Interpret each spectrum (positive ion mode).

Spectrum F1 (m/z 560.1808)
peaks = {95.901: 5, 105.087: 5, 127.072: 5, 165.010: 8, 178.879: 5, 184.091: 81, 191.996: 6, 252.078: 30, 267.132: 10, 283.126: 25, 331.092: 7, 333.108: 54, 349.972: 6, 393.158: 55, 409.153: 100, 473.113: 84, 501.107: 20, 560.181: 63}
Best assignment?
No annotation. RT = 4.8 min

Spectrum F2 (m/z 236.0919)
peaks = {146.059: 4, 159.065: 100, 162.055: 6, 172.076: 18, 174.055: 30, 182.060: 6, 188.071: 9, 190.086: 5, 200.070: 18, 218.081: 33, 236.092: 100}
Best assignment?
Ion C12H14NO4+, likely [M+H]+ of C12H13NO4; structure open. RT = 5.3 min.
Peak assignments: 236.092 precursor | 218.081 C12H12NO3+ loss of H2O | 200.070 C12H10NO2+ loss of 2 H2O | 190.086 C11H12NO2+ loss of CH2O2 | 188.071 C11H10NO2+ loss of CH4O2 | 182.060 C12H8NO+ loss of 3 H2O | 174.055 C10H8NO2+ loss of C2H6O2 | 172.076 C11H10NO+ loss of CH2O2 + H2O | 162.055 C9H8NO2+ loss of C3H6O2 | 159.065 C7H11O4+ loss of C5H3N | 146.059 C9H8NO+ loss of C3H6O3

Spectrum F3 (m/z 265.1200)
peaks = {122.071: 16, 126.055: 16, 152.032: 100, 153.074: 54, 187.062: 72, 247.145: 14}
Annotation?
Unassigned. RT = 5.4 min

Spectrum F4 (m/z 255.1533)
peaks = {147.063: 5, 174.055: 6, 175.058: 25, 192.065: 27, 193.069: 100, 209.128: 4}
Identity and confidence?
No confident match or formula. RT = 5.4 min

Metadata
Species: Fusarium culmorum
Acquired on: Q-Exactive
Preparation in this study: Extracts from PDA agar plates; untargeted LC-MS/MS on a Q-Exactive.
Medium: PDA agar
Treatment: monoculture
Project: Fusarium - Serratia Interaction
Accession: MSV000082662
